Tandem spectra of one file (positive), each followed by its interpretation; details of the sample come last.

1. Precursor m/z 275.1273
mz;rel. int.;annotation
71.0127;1;C3H3O2+
97.0282;2;C5H5O2+ loss of C11H14O2
111.0438;3;C6H7O2+ loss of C10H12O2
119.0853;3;C9H11+ loss of C7H8O4
123.0438;2;C7H7O2+ loss of C9H12O2
145.1007;2;C11H13+ loss of C5H6O4
159.1165;3;C12H15+ loss of C4H4O4
161.0593;2;C10H9O2+ loss of C6H10O2
175.0750;2;C11H11O2+ loss of C5H8O2
185.0958;2;C13H13O+ loss of C3H6O3
187.1112;2;C13H15O+ loss of C3H4O3
201.0906;3;C13H13O2+ loss of C3H6O2
203.1062;6;C13H15O2+ loss of C3H4O2
211.1113;3;C15H15O+ loss of CH2O2 + H2O
213.0904;2;C14H13O2+ loss of C2H6O2
229.1217;12;C15H17O2+ loss of CH2O2
239.1057;2;C16H15O2+ loss of 2 H2O
257.1165;37;C16H17O3+ loss of H2O
258.1201;4;
275.1272;100;C16H19O4+ (precursor)
Result: Ion C16H19O4+, likely [M+H]+ of C16H18O4; structure open. (p = 0.85). RT 4.3 min.

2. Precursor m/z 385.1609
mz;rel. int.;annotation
67.0542;9;C5H7+
95.0490;82;C6H7O+
107.0853;5;C8H11+
155.0337;5;C7H7O4+
165.0544;8;C9H9O3+
191.0699;28;C11H11O3+ loss of C9H15NaO3
191.1062;15;C12H15O2+ loss of C8H11NaO4
235.0959;16;C13H15O4+ loss of C7H11NaO2
271.1322;5;C17H19O3+ loss of C3H7NaO3
285.1476;5;C18H21O3+ loss of C2H5NaO3
303.1584;100;C18H23O4+ loss of C2H3NaO2
304.1617;12;
343.1580;12;
385.1606;84;C20H26NaO6+ (precursor)
Result: Ion C20H26NaO6+, likely [M+Na]+ of C20H26O6; structure open. (p = 0.94). RT 4.3 min.

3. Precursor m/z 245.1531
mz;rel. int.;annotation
97.0283;8;C5H5O2+ loss of C11H16
99.0439;41;C5H7O2+ loss of C11H14
105.0697;4;C8H9+ loss of C8H12O2
125.0595;5;C7H9O2+ loss of C9H12
133.1009;9;C10H13+ loss of C6H8O2
147.1165;7;C11H15+ loss of C5H6O2
149.1321;4;C11H17+ loss of C5H4O2
151.0751;5;C9H11O2+ loss of C7H10
161.0957;14;C11H13O+ loss of C5H8O
163.0750;7;C10H11O2+ loss of C6H10
175.0751;5;C11H11O2+ loss of C5H10
175.1114;3;C12H15O+ loss of C4H6O
189.0907;3;C12H13O2+ loss of C4H8
190.0985;3;
203.1062;77;C13H15O2+ loss of C3H6
204.1097;5;
217.1218;7;C14H17O2+ loss of C2H4
227.1425;5;C16H19O+ loss of H2O
245.1531;100;C16H21O2+ (precursor)
Result: Ion formula C16H21O2+; adduct and structure open. (p = 0.98). RT 4.3 min.

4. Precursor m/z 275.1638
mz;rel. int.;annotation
69.0334;5;C4H5O+
83.0490;5;C5H7O+ loss of C12H16O2
85.0646;10;C5H9O+ loss of C12H14O2
111.0438;93;C6H7O2+ loss of C11H16O
113.0594;18;C6H9O2+ loss of C11H14O
145.1008;100;C11H13+ loss of C6H10O3
146.1042;5;
155.0850;5;C12H11+ loss of C5H12O3
197.1320;15;C15H17+ loss of C2H6O3
225.1268;7;C16H17O+ loss of CH6O2
243.1374;7;C16H19O2+ loss of CH4O
257.1170;5;
257.1532;8;C17H21O2+ loss of H2O
275.1638;90;C17H23O3+ (precursor)
Result: Ion formula C17H23O3+; adduct and structure open. (p = 0.99). RT 4.3 min.

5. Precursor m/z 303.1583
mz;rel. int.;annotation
67.0542;18;C5H7+
79.0541;9;C6H7+
81.0697;11;C6H9+
93.0697;5;C7H9+
95.0489;100;C6H7O+
105.0697;4;C8H9+ loss of C10H14O4
107.0853;14;C8H11+ loss of C10H12O4
113.0594;13;C6H9O2+ loss of C12H14O2
133.1009;5;C10H13+ loss of C8H10O4
138.0183;4;
139.0387;8;C7H7O3+ loss of C11H16O
147.1167;4;C11H15+ loss of C7H8O4
149.1323;7;C11H17+ loss of C7H6O4
155.0335;27;C7H7O4+ loss of C11H16
163.0750;5;C10H11O2+ loss of C8H12O2
165.0543;19;C9H9O3+ loss of C9H14O
175.0750;5;C11H11O2+ loss of C7H12O2
181.0856;4;C10H13O3+ loss of C8H10O
191.0699;61;C11H11O3+ loss of C7H12O
191.1060;10;C12H15O2+ loss of C6H8O2
192.0733;5;
203.1060;4;C13H15O2+ loss of C5H8O2
235.0958;14;C13H15O4+ loss of C5H8
245.1531;6;C16H21O2+ loss of C2H2O2
263.1636;90;
285.1473;7;C18H21O3+ loss of H2O
286.1436;4;
303.1579;45;C18H23O4+ (precursor)
Result: Ion formula C18H23O4+; adduct and structure open. (p = 1.00). RT 4.3 min.

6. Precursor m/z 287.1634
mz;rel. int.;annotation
67.0542;4;C5H7+
79.0541;4;C6H7+
81.0697;7;C6H9+
91.0540;6;C7H7+ loss of C11H16O3
93.0697;8;C7H9+ loss of C11H14O3
105.0697;7;C8H9+ loss of C10H14O3
109.1010;4;C8H13+ loss of C10H10O3
113.0594;11;C6H9O2+ loss of C12H14O
131.0853;4;C10H11+ loss of C8H12O3
133.1009;18;C10H13+ loss of C8H10O3
135.1166;6;C10H15+ loss of C8H8O3
139.0387;19;C7H7O3+ loss of C11H16
165.0543;100;C9H9O3+ loss of C9H14
166.0578;4;
179.0699;6;C10H11O3+ loss of C8H12
191.0698;7;C11H11O3+ loss of C7H12
193.0856;7;C11H13O3+ loss of C7H10
204.1139;5;
205.0855;10;C12H13O3+ loss of C6H10
209.1320;7;C16H17+ loss of C2H6O3
219.1007;6;C13H15O3+ loss of C5H8
231.1011;14;C14H15O3+ loss of C4H8
232.1086;15;C14H16O3+•
233.1163;7;C14H17O3+ loss of C4H6
255.1373;5;C17H19O2+ loss of CH4O
287.1635;70;C18H23O3+ (precursor)
Result: Ion formula C18H23O3+; adduct and structure open. (p = 0.99). RT 4.4 min.

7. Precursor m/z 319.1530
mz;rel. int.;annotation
81.0697;5;C6H9+
91.0540;6;C7H7+
93.0697;11;C7H9+
105.0696;5;C8H9+
107.0853;8;C8H11+
125.0230;7;C6H5O3+ loss of C12H18O2
133.1009;25;C10H13+ loss of C8H10O5
134.0960;5;
135.0996;5;
141.0543;7;C7H9O3+ loss of C11H14O2
147.1164;5;C11H15+ loss of C7H8O5
151.1114;40;C10H15O+ loss of C8H8O4
153.0179;18;C7H5O4+ loss of C11H18O
153.0541;8;C8H9O3+ loss of C10H14O2
155.0335;7;C7H7O4+ loss of C11H16O
169.0492;9;C8H9O4+ loss of C10H14O
171.0284;14;C7H7O5+ loss of C11H16
181.0490;19;C9H9O4+ loss of C9H14O
221.1162;4;C13H17O3+ loss of C5H6O2
235.0958;6;C13H15O4+ loss of C5H8O
249.1114;5;C14H17O4+ loss of C4H6O
249.1477;8;C15H21O3+ loss of C3H2O2
259.1324;7;C16H19O3+ loss of C2H4O2
272.0799;12;
277.1426;5;C16H21O4+ loss of C2H2O
291.1584;17;C17H23O4+ loss of CO
301.1425;31;C18H21O4+ loss of H2O
319.1529;100;C18H23O5+ (precursor)
Result: Ion formula C18H23O5+; adduct and structure open. (p = 1.00). RT 4.4 min.

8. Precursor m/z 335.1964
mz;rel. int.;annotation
86.0962;16;C5H12N+
128.1067;17;C7H14NO+
129.0543;7;C6H9O3+
134.0961;85;C9H12N+
135.0996;4;
156.1015;4;C8H14NO2+ loss of C10H13NO2
180.1015;100;C10H14NO2+ loss of C8H13NO2
181.1049;6;
Result: Ion C18H27N2O4+, likely [M+H]+ of C18H26N2O4; structure open. Class: Carboxylic acids and derivatives. (p = 1.00). RT 4.4 min.
Possible structures for C18H26N2O4 [M+H]+ (probability): 24% Simplicilliumtide H, CCC(C)C(NC(C)=O)C(=O)N(C)C(Cc1ccccc1)C(=O)O; 6% CC(=O)NC(CC(C)C)C(=O)N(C)C(Cc1ccccc1)C(=O)O (in silico); 70% not listed

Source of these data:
Organism or sample type: Alternaria
Instrument: Q Exactive
Preparation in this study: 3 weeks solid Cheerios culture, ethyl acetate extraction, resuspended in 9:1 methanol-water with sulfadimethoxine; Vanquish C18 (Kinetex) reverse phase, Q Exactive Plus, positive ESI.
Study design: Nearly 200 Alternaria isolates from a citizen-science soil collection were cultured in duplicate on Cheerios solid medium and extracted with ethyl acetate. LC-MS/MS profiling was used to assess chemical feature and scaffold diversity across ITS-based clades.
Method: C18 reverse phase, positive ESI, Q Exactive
Time: 3 weeks
Extract: ethyl acetate
Material: fungal culture extract
Title: Chemical and Genetic Fungal Diversity
